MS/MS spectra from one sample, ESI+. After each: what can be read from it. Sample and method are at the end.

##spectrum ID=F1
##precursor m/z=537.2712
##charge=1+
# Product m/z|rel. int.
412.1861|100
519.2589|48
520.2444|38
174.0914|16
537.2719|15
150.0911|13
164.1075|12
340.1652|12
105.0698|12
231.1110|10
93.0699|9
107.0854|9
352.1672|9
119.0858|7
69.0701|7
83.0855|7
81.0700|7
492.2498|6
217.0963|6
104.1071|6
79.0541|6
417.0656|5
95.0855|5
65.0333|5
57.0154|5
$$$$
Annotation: Composition C29H37N4O6+; not identified further. RT = 399 s.
Peak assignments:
  69.0701 C5H9+
  79.0541 C6H7+
  81.0700 C6H9+
  83.0855 C6H11+
  93.0699 C7H9+
  95.0855 C7H11+
  104.1071 C5H14NO+
  105.0698 C8H9+
  107.0854 C8H11+
  119.0858 C9H11+
  150.0911 C9H12NO+
  164.1075 C10H14NO+
  174.0914 C11H12NO+
  217.0963 C12H13N2O2+
  340.1652 C19H22N3O3+ loss of C10H15NO3
  412.1861 C22H26N3O5+ loss of C7H11NO
  492.2498 C28H34N3O5+ loss of CH3NO
  519.2589 C29H35N4O5+ loss of H2O
  520.2444 C29H34N3O6+ loss of NH3
  537.2719 precursor

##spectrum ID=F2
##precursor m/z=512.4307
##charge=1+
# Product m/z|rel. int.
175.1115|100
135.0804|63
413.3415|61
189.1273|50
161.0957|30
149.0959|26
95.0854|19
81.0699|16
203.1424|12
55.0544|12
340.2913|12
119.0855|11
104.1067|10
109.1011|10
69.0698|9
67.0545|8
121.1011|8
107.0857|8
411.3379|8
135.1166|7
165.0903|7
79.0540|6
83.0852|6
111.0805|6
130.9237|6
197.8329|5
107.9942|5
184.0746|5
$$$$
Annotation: Formula only (level 4): ion C30H58NO5+; adduct uncertain. RT = 399 s.
Peak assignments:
  55.0544 C4H7+
  67.0545 C5H7+
  69.0698 C5H9+
  79.0540 C6H7+
  81.0699 C6H9+
  83.0852 C6H11+
  95.0854 C7H11+
  107.0857 C8H11+
  109.1011 C8H13+
  111.0805 C7H11O+
  119.0855 C9H11+
  121.1011 C9H13+
  135.0804 C9H11O+
  135.1166 C10H15+
  149.0959 C10H13O+
  161.0957 C11H13O+
  165.0903 C10H13O2+
  175.1115 C12H15O+
  189.1273 C13H17O+
  203.1424 C14H19O+
  413.3415 C28H45O2+ loss of C2H13NO3

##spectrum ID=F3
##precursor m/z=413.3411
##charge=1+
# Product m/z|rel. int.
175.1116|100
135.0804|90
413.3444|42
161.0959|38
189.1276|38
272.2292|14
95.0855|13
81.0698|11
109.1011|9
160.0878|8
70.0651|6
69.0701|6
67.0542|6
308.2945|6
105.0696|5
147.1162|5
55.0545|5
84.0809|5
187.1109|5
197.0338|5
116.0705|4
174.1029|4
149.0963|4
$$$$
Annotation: Composition C28H45O2+; not identified further. Class: Prenol lipids. RT = 395 s.
Peak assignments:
  55.0545 C4H7+
  67.0542 C5H7+
  69.0701 C5H9+
  81.0698 C6H9+
  95.0855 C7H11+
  105.0696 C8H9+
  109.1011 C8H13+
  135.0804 C9H11O+
  147.1162 C11H15+
  149.0963 C10H13O+
  161.0959 C11H13O+
  175.1116 C12H15O+
  187.1109 C13H15O+
  189.1276 C13H17O+
  413.3444 precursor

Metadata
Organism or sample type: Mus musculus
Instrument: Q Exactive
Project: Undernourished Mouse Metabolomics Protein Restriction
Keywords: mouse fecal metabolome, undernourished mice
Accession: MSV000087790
